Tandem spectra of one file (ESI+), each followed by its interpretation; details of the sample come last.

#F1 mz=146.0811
'55.0551': 38.8 (C4H7+ loss of C2H5NO3); '60.0816': 4.4 (C3H10N+ loss of C3H2O3); '82.0658': 100.0 (C5H8N+ loss of CH2O2 + H2O); '86.0607': 5.3 (C4H8NO+ loss of C2H4O2); '87.0447': 15.3 (C4H7O2+ loss of C2H5NO); '100.0762': 36.2 (C5H10NO+ loss of CH2O2); '128.0708': 12.1 (C6H10NO2+ loss of H2O); '146.0813': 13.0 (C6H12NO3+ precursor)
Result: C6H12NO3+; most likely C6H11NO3 as [M+H]+. No structure assigned. Class: Carboxylic acids and derivatives. Collision energy 27.5.
Possible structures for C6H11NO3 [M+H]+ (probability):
  O=C(O)C1CC(O)CCN1 18%
  O=C(O)C1CCC(O)CN1 10%
  other 72%

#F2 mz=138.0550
'53.0393': 1.1; '65.0394': 2.5 (C5H5+ loss of C2H3NO2); '67.0550': 1.8 (C5H7+ loss of C2HNO2); '69.8978': 1.7; '92.0500': 5.4 (C6H6N+ loss of CH2O2); '93.0579': 1.6; '94.0657': 30.8 (C6H8N+ loss of CO2); '96.0449': 5.6 (C5H6NO+ loss of C2H2O); '110.0604': 27.5 (C6H8NO+ loss of CO); '138.0549': 100.0 (C7H8NO2+ precursor)
Result: Composition C7H8NO2+; not identified further. Class: Pyridines and derivatives. Collision energy 27.5.

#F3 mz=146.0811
'55.0551': 29.6 (C4H7+ loss of C2H5NO3); '82.0658': 100.0 (C5H8N+ loss of CH2O2 + H2O); '86.0607': 3.6; '87.0446': 8.3 (C4H7O2+ loss of C2H5NO); '100.0761': 34.2 (C5H10NO+ loss of CH2O2); '128.0707': 13.3 (C6H10NO2+ loss of H2O); '146.0814': 12.1 (C6H12NO3+ precursor)
Result: C6H12NO3+; most likely C6H11NO3 as [M+H]+. No structure assigned. Class: Carboxylic acids and derivatives. Collision energy 27.5.
Possible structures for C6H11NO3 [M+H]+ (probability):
  O=C(O)C1CC(O)CCN1 18%
  O=C(O)C1CCC(O)CN1 10%
  other 72%

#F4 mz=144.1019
'56.9656': 86.6; '57.0343': 12.8 (C3H5O+ loss of C4H9NO); '84.0814': 82.0 (C5H10N+ loss of C2H4O2); '85.0290': 18.7 (C4H5O2+ loss of C3H9N); '98.0969': 100.0 (C6H12N+ loss of CH2O2); '98.9758': 17.8; '116.9861': 14.6; '120.0200': 21.6; '121.0166': 18.6; '144.1019': 20.4 (C7H14NO2+ precursor)
Result: Composition C7H14NO2+; not identified further. Collision energy 27.5.

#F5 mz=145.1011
'82.0658': 16.3; '91.0548': 37.1 (C7H7+ loss of C4H6); '99.0446': 12.9; '100.0762': 10.6; '105.0703': 80.3 (C8H9+ loss of C3H4); '115.0545': 26.1 (C9H7+ loss of C2H6); '117.0701': 73.6 (C9H9+ loss of C2H4); '129.0701': 17.2 (C10H9+ loss of CH4); '130.0779': 52.9 (C10H10+•); '145.1012': 100.0 (C11H13+ precursor)
Result: Composition C11H13+; not identified further. Collision energy 27.5.

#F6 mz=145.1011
'82.0658': 25.4; '91.0547': 31.1 (C7H7+ loss of C4H6); '99.0446': 13.2; '100.0762': 14.4; '105.0703': 64.5 (C8H9+ loss of C3H4); '115.0545': 27.1 (C9H7+ loss of C2H6); '117.0701': 71.9 (C9H9+ loss of C2H4); '129.0702': 20.4 (C10H9+ loss of CH4); '130.0779': 53.6 (C10H10+•); '145.1012': 100.0 (C11H13+ precursor)
Result: Composition C11H13+; not identified further. Collision energy 27.5.

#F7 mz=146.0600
'55.0550': 4.2; '82.0657': 10.3; '91.0548': 44.7 (C7H7+ loss of C2HNO); '100.0762': 8.6; '117.0576': 8.1; '118.0654': 100.0 (C8H8N+ loss of CO); '119.0496': 9.2 (C8H7O+ loss of HCN); '119.0685': 4.4; '128.0496': 25.0 (C9H6N+ loss of H2O); '146.0601': 64.8 (C9H8NO+ precursor)
Result: Composition C9H8NO+; not identified further. Collision energy 27.5.

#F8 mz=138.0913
'67.0550': 15.6 (C5H7+ loss of C3H5NO); '68.0502': 14.3 (C4H6N+ loss of C4H6O); '69.0343': 11.9 (C4H5O+ loss of C4H7N); '82.0658': 24.6 (C5H8N+ loss of C3H4O); '94.0656': 13.7 (C6H8N+ loss of C2H4O); '95.0860': 12.6 (C7H11+ loss of HNCO); '108.0811': 11.9 (C7H10N+ loss of CH2O); '110.0967': 100.0 (C7H12N+ loss of CO); '120.0810': 17.3 (C8H10N+ loss of H2O); '138.0912': 41.8 (C8H12NO+ precursor)
Result: Composition C8H12NO+; not identified further. Collision energy 27.5.

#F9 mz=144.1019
'56.9656': 86.6; '57.0343': 12.8 (C3H5O+ loss of C4H9NO); '84.0814': 82.0 (C5H10N+ loss of C2H4O2); '85.0290': 18.7 (C4H5O2+ loss of C3H9N); '98.0969': 100.0 (C6H12N+ loss of CH2O2); '98.9758': 17.8; '116.9861': 14.6; '120.0200': 21.6; '121.0166': 18.6; '144.1019': 20.4 (C7H14NO2+ precursor)
Result: Composition C7H14NO2+; not identified further. Collision energy 27.5.

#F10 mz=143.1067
'55.0551': 25.4 (C4H7+ loss of C4H8O2); '57.0708': 16.8 (C4H9+ loss of C4H6O2); '69.0343': 46.6 (C4H5O+ loss of C4H10O); '71.0499': 100.0 (C4H7O+ loss of C4H8O); '83.0498': 12.7 (C5H7O+ loss of C3H8O); '85.0654': 36.9 (C5H9O+ loss of C3H6O); '97.0288': 24.2; '107.0860': 24.4 (C8H11+ loss of 2 H2O); '119.0192': 34.1; '125.0237': 19.8
Result: Composition C8H15O2+; not identified further. Collision energy 27.5.

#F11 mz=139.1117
'56.9656': 17.0; '69.0342': 100.0 (C4H5O+ loss of C5H10); '83.0497': 13.6 (C5H7O+ loss of C4H8); '93.0704': 15.0 (C7H9+ loss of C2H6O); '97.0652': 17.2 (C6H9O+ loss of C3H6); '98.9758': 15.6; '111.0443': 19.1; '116.9861': 26.7; '134.9965': 40.3; '139.1117': 34.9 (C9H15O+ precursor)
Result: C9H15O+; most likely C9H14O as [M+H]+. No structure assigned. Collision energy 27.5.
Possible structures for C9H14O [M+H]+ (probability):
  Isophorone, CC1=CC(=O)CC(C)(C)C1 14%
  3,4,5-trimethylcyclohex-2-en-1-one, CC1=CC(=O)CC(C)C1C 5%
  other 81%

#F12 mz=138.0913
'67.0550': 14.6 (C5H7+ loss of C3H5NO); '68.0503': 14.4 (C4H6N+ loss of C4H6O); '70.0658': 8.0 (C4H8N+ loss of C4H4O); '82.0658': 26.2 (C5H8N+ loss of C3H4O); '94.0656': 13.3 (C6H8N+ loss of C2H4O); '95.0859': 12.7 (C7H11+ loss of HNCO); '108.0810': 13.4 (C7H10N+ loss of CH2O); '110.0967': 100.0 (C7H12N+ loss of CO); '120.0810': 19.1 (C8H10N+ loss of H2O); '138.0913': 43.5 (C8H12NO+ precursor)
Result: Composition C8H12NO+; not identified further. Collision energy 27.5.

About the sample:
Source given for the study: Morus alba
Instrument: Q Exactive
Dataset: Reference metabolome of Morus alba, several tissues, redundant spectra removed
